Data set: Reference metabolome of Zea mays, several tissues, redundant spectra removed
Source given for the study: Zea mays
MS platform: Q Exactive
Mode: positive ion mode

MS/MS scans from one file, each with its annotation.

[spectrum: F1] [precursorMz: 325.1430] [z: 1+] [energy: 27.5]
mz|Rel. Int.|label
56.9650|57|
70.0650|48|
85.0280|84|C4H5O2+
98.9749|59|
116.9854|69|
134.9964|64|
147.0439|40|C9H7O2+
159.0328|52|
163.0381|67|C9H7O3+
184.0278|137|
197.0591|83|C13H9O2+
202.0382|67|
215.0701|80|C13H11O3+
217.0847|60|C13H13O3+
265.1210|163|C18H17O2+ loss of C2H4O2
283.1322|704|C18H19O3+ loss of C2H2O
301.1428|999|
325.1427|395|C20H21O4+ (precursor)
END
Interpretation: Level 4: C20H21O4+.

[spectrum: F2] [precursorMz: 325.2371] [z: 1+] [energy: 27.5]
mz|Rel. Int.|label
55.0546|340|C4H7+
67.0542|342|C5H7+
69.0699|458|C5H9+
71.0856|343|C5H11+
79.0542|209|C6H7+
81.0698|523|C6H9+
93.0697|326|C7H9+
95.0491|202|C6H7O+
95.0854|440|C7H11+
99.0803|175|C6H11O+
105.0697|198|C8H9+
107.0853|247|C8H11+
109.0646|514|C7H9O+
121.0647|168|C8H9O+
165.1270|817|C11H17O+
261.2203|313|C18H29O+ loss of CH2O2 + H2O
289.2159|454|C19H29O2+ loss of 2 H2O
307.2261|999|C19H31O3+ loss of H2O
END
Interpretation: C19H33O4+; most likely C19H32O4 as [M+H]+. No structure assigned. (p = 0.92)

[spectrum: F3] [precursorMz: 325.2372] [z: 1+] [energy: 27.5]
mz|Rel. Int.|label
55.0545|344|C4H7+
67.0543|337|C5H7+
69.0698|399|C5H9+
71.0855|342|C5H11+
79.0542|236|C6H7+
81.0697|464|C6H9+
93.0697|374|C7H9+
95.0490|215|C6H7O+
95.0855|426|C7H11+
99.0802|126|C6H11O+
105.0698|264|C8H9+
107.0855|202|C8H11+
109.0649|602|C7H9O+
119.0857|212|C9H11+
165.1273|807|C11H17O+
261.2209|359|C18H29O+ loss of CH2O2 + H2O
289.2157|489|C19H29O2+ loss of 2 H2O
307.2266|999|C19H31O3+ loss of H2O
END
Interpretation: C19H33O4+; most likely C19H32O4 as [M+H]+. No structure assigned. (p = 0.90)

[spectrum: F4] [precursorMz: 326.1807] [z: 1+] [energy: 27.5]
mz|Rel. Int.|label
55.0180|36|
55.0545|61|C4H7+
57.0338|78|C3H5O+
61.0286|122|C2H5O2+
69.0335|214|C4H5O+
73.0282|45|C3H5O2+
81.0334|106|C5H5O+
83.0854|145|C6H11+
85.0283|999|C4H5O2+
91.0388|49|C3H7O3+
97.0283|245|C5H5O2+
99.0439|52|C5H7O2+
101.0960|42|C6H13O+
109.0283|73|C6H5O2+
127.0388|178|C6H7O3+
145.0282|43|C9H5O2+
145.0494|207|C6H9O4+
163.0595|39|
END
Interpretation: C13H28NO8+; most likely C13H24O8 as [M+NH4]+. No structure assigned. Likely class: Fatty Acyls. (p = 0.94)

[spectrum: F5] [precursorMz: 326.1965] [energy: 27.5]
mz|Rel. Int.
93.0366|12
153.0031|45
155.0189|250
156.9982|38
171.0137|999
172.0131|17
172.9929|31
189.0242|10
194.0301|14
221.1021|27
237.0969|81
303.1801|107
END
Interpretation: No confident match or formula.

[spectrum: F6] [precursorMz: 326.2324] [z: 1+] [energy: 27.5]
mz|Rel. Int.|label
67.0543|80|C5H7+
69.0699|109|C5H9+
79.0541|126|C6H7+
81.0698|81|C6H9+
83.0491|90|C5H7O+
86.0963|999|C5H12N+
91.0540|121|C7H7+
93.0697|218|C7H9+
105.0698|65|C8H9+
107.0853|112|C8H11+
131.0855|54|C10H11+
132.1017|251|C6H14NO2+
133.1010|132|C10H13+
135.1166|79|C10H15+
149.1325|64|C11H17+
177.1272|56|C12H17O+
308.2215|117|C18H30NO3+ loss of H2O
326.2325|60|C18H32NO4+ (precursor)
END
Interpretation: C18H32NO4+; most likely C18H31NO4 as [M+H]+. No structure assigned. Likely class: Carboxylic acids and derivatives. (p = 0.70).
Possible structures for C18H31NO4 [M+H]+ (probability): 21% N-<9,10-dihydrojasmonoyl>-(S)-isoleucine, CCCCCC1C(=O)CCC1CC(=O)NC(C(=O)O)C(C)CC; 79% something else

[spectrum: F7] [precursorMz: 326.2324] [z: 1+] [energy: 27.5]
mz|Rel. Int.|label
67.0543|69|C5H7+
69.0699|116|C5H9+
79.0541|126|C6H7+
81.0698|106|C6H9+
83.0490|91|C5H7O+
86.0963|999|C5H12N+
91.0540|138|C7H7+
93.0698|249|C7H9+
105.0699|72|C8H9+
107.0854|112|C8H11+
131.0857|59|C10H11+
132.1018|267|C6H14NO2+
133.1010|133|C10H13+
135.1168|97|C10H15+
149.1325|56|C11H17+
177.1270|56|C12H17O+
308.2213|63|C18H30NO3+ loss of H2O
326.2313|65|C18H32NO4+ (precursor)
END
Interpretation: C18H32NO4+; most likely C18H31NO4 as [M+H]+. No structure assigned. Likely class: Carboxylic acids and derivatives. (p = 0.70).
Possible structures for C18H31NO4 [M+H]+ (probability): 21% N-<9,10-dihydrojasmonoyl>-(S)-isoleucine, CCCCCC1C(=O)CCC1CC(=O)NC(C(=O)O)C(C)CC; 79% something else

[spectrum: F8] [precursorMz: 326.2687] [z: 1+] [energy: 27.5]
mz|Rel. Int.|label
55.0545|265|C4H7+
57.0701|120|C4H9+
67.0542|312|C5H7+
69.0698|269|C5H9+
71.0854|428|C5H11+
79.0542|191|C6H7+
81.0697|559|C6H9+
83.0853|92|C6H11+
93.0696|429|C7H9+
95.0853|354|C7H11+
99.0804|350|C6H11O+
107.0851|368|C8H11+
109.0650|95|C7H9O+
119.0853|98|C9H11+
165.1272|396|C11H17O+
291.2308|852|C19H31O2+ loss of H2O + NH3
308.2579|999|C19H34NO2+ loss of H2O
309.2406|277|
END
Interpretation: The ion is C19H36NO3+. (p = 1.00)
